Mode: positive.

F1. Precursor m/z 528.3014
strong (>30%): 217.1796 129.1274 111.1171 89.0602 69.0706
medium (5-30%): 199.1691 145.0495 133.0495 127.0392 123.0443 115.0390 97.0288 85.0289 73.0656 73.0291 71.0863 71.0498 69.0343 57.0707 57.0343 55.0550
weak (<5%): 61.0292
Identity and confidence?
Ion C23H46NO12+, likely [M+NH4]+ of C23H42O12; structure open. (p = 0.95). Collision energy 27.5.
Annotated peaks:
  55.0550 C4H7+
  57.0343 C3H5O+
  57.0707 C4H9+
  61.0292 C2H5O2+
  69.0343 C4H5O+
  69.0706 C5H9+
  71.0498 C4H7O+
  71.0863 C5H11+
  73.0291 C3H5O2+
  73.0656 C4H9O+
  85.0289 C4H5O2+
  89.0602 C4H9O2+
  97.0288 C5H5O2+
  111.1171 C8H15+
  115.0390 C5H7O3+
  123.0443 C7H7O2+
  127.0392 C6H7O3+
  129.1274 C8H17O+
  133.0495 C5H9O4+
  145.0495 C6H9O4+
  199.1691 C12H23O2+
  217.1796 C12H25O3+

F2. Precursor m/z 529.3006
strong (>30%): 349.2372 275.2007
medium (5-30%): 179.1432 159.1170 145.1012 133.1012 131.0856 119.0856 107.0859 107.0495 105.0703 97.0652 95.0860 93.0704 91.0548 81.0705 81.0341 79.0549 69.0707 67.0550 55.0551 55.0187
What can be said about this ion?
The ion is C27H45O10+. (p = 0.95). Collision energy 27.5.
Structure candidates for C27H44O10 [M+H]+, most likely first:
  CCC=CCC1C(=O)C=CC1CCCCCCCC(=O)OCC(O)COC1OC(CO)C(O)C(O)C1O 11%
  none of these 89%
Annotated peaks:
  55.0187 C3H3O+
  55.0551 C4H7+
  67.0550 C5H7+
  69.0707 C5H9+
  79.0549 C6H7+
  81.0341 C5H5O+
  81.0705 C6H9+
  91.0548 C7H7+
  93.0704 C7H9+
  95.0860 C7H11+
  97.0652 C6H9O+
  105.0703 C8H9+
  107.0495 C7H7O+
  107.0859 C8H11+
  119.0856 C9H11+
  131.0856 C10H11+
  133.1012 C10H13+
  145.1012 C11H13+
  159.1170 C12H15+
  179.1432 C12H19O+
  275.2007 C18H27O2+
  349.2372 C21H33O4+

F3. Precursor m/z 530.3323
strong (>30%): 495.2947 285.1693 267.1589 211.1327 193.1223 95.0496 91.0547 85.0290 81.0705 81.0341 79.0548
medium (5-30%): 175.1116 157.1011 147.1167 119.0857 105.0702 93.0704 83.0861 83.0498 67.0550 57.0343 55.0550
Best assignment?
Ion C27H48NO9+, likely [M+NH4]+ of C27H44O9; structure open. (p = 0.97). Collision energy 27.5.
Annotated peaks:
  55.0550 C4H7+
  57.0343 C3H5O+
  67.0550 C5H7+
  79.0548 C6H7+
  81.0341 C5H5O+
  81.0705 C6H9+
  83.0498 C5H7O+
  83.0861 C6H11+
  85.0290 C4H5O2+
  91.0547 C7H7+
  93.0704 C7H9+
  95.0496 C6H7O+
  105.0702 C8H9+
  119.0857 C9H11+
  147.1167 C11H15+
  157.1011 C12H13+
  175.1116 C12H15O+
  193.1223 C12H17O2+
  211.1327 C12H19O3+
  267.1589 C15H23O4+
  285.1693 C15H25O5+
  495.2947 C27H43O8+

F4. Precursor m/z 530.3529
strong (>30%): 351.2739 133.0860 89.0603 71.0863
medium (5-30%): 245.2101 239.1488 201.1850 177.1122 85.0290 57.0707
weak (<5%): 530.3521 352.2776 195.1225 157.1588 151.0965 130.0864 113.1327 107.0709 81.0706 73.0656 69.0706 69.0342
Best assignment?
Ion C24H52NO11+, likely [M+NH4]+ of C24H48O11; structure open. (p = 0.99). Collision energy 27.5.
Structure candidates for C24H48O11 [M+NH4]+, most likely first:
  CCCCCCCCOCCOCCOCCOCCOCCOC1OC(CO)C(O)C(O)C1O (in silico) 15%
  none of these 85%
Annotated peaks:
  57.0707 C4H9+
  71.0863 C5H11+
  85.0290 C4H5O2+
  89.0603 C4H9O2+
  133.0860 C6H13O3+
  157.1588 C10H21O+
  177.1122 C8H17O4+
  201.1850 C12H25O2+
  239.1488 C10H23O6+
  351.2739 C18H39O6+
  530.3521 C24H52NO11+ precursor

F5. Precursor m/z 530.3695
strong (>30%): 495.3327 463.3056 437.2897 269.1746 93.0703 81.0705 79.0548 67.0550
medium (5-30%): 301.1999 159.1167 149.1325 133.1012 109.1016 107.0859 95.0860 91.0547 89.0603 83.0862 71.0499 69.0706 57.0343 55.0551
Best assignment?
Ion C28H52NO8+, likely [M+NH4]+ of C28H48O8; structure open. (p = 0.99). Collision energy 27.5.
Annotated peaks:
  55.0551 C4H7+
  57.0343 C3H5O+
  67.0550 C5H7+
  69.0706 C5H9+
  71.0499 C4H7O+
  79.0548 C6H7+
  81.0705 C6H9+
  83.0862 C6H11+
  91.0547 C7H7+
  93.0703 C7H9+
  95.0860 C7H11+
  107.0859 C8H11+
  109.1016 C8H13+
  133.1012 C10H13+
  149.1325 C11H17+
  159.1167 C12H15+
  269.1746 C15H25O4+
  437.2897 C25H41O6+
  463.3056 C27H43O6+
  495.3327 C28H47O7+

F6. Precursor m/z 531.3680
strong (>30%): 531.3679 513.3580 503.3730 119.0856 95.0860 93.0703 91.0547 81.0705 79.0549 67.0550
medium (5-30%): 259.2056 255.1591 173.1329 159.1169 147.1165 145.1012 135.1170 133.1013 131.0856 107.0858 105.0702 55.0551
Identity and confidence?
The ion is C32H51O6+. (p = 0.97). Collision energy 27.5.
Annotated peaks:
  55.0551 C4H7+
  67.0550 C5H7+
  79.0549 C6H7+
  81.0705 C6H9+
  91.0547 C7H7+
  93.0703 C7H9+
  95.0860 C7H11+
  105.0702 C8H9+
  107.0858 C8H11+
  119.0856 C9H11+
  131.0856 C10H11+
  133.1013 C10H13+
  135.1170 C10H15+
  145.1012 C11H13+
  147.1165 C11H15+
  159.1169 C12H15+
  173.1329 C13H17+
  255.1591 C14H23O4+
  259.2056 C18H27O+
  503.3730 C31H51O5+
  513.3580 C32H49O5+
  531.3679 C32H51O6+ precursor

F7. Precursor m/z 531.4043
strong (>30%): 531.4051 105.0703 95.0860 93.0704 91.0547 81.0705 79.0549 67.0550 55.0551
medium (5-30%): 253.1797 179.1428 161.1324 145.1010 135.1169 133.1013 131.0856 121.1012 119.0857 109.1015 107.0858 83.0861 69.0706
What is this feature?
The ion is C33H55O5+. (p = 0.99). Collision energy 27.5.
Annotated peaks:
  55.0551 C4H7+
  67.0550 C5H7+
  69.0706 C5H9+
  79.0549 C6H7+
  81.0705 C6H9+
  83.0861 C6H11+
  91.0547 C7H7+
  93.0704 C7H9+
  95.0860 C7H11+
  105.0703 C8H9+
  107.0858 C8H11+
  109.1015 C8H13+
  119.0857 C9H11+
  121.1012 C9H13+
  131.0856 C10H11+
  133.1013 C10H13+
  135.1169 C10H15+
  145.1010 C11H13+
  161.1324 C12H17+
  179.1428 C12H19O+
  253.1797 C15H25O3+
  531.4051 C33H55O5+ precursor

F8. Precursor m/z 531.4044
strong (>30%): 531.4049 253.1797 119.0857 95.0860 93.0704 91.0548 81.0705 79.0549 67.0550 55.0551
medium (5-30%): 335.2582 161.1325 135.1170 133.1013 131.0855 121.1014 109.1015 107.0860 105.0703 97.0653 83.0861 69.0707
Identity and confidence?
The ion is C33H55O5+. (p = 0.99). Collision energy 27.5.
Annotated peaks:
  55.0551 C4H7+
  67.0550 C5H7+
  69.0707 C5H9+
  79.0549 C6H7+
  81.0705 C6H9+
  83.0861 C6H11+
  91.0548 C7H7+
  93.0704 C7H9+
  95.0860 C7H11+
  97.0653 C6H9O+
  105.0703 C8H9+
  107.0860 C8H11+
  109.1015 C8H13+
  119.0857 C9H11+
  121.1014 C9H13+
  131.0855 C10H11+
  133.1013 C10H13+
  135.1170 C10H15+
  161.1325 C12H17+
  253.1797 C15H25O3+
  335.2582 C21H35O3+
  531.4049 C33H55O5+ precursor

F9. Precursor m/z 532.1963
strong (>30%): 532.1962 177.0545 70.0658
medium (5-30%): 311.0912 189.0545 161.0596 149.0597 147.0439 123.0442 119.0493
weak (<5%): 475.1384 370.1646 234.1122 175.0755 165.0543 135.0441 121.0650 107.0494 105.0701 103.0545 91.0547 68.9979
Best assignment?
Not annotated. Collision energy 27.5.

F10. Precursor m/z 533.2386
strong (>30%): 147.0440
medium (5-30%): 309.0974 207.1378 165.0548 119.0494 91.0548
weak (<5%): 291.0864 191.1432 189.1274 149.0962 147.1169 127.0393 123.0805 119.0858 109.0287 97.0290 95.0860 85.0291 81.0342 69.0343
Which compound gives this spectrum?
The ion is C28H37O10+. (p = 0.96). Collision energy 27.5.
Annotated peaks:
  91.0548 C7H7+
  119.0494 C8H7O+
  147.0440 C9H7O2+
  165.0548 C9H9O3+
  207.1378 C13H19O2+
  309.0974 C15H17O7+

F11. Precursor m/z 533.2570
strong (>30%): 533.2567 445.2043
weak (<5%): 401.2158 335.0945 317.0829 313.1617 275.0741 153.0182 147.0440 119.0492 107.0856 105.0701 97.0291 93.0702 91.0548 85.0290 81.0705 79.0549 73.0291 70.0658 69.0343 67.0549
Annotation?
Ion C23H42NaO12+, likely [M+Na]+ of C23H42O12; structure open. (p = 0.96). Collision energy 27.5.
Annotated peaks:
  147.0440 C9H7O2+
  153.0182 C7H5O4+
  313.1617 C14H26NaO6+
  335.0945 C11H20NaO10+
  445.2043 C19H34NaO10+
  533.2567 C23H42NaO12+ precursor

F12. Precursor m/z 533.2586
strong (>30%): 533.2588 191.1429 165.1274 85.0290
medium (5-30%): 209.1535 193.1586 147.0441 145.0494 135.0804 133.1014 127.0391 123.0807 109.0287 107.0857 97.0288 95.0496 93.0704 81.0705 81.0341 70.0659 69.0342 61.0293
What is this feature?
The ion is C25H41O12+. (p = 0.98). Collision energy 27.5.
Annotated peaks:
  61.0293 C2H5O2+
  69.0342 C4H5O+
  81.0341 C5H5O+
  81.0705 C6H9+
  85.0290 C4H5O2+
  93.0704 C7H9+
  95.0496 C6H7O+
  97.0288 C5H5O2+
  107.0857 C8H11+
  109.0287 C6H5O2+
  123.0807 C8H11O+
  127.0391 C6H7O3+
  133.1014 C10H13+
  135.0804 C9H11O+
  145.0494 C6H9O4+
  147.0441 C9H7O2+
  165.1274 C11H17O+
  191.1429 C13H19O+
  193.1586 C13H21O+
  209.1535 C13H21O2+
  533.2588 C25H41O12+ precursor

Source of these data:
Species named by the depositors: Vernicia fordii
Acquired on: Q Exactive
Data set: Reference metabolome of Vernicia fordii, several tissues, redundant spectra removed
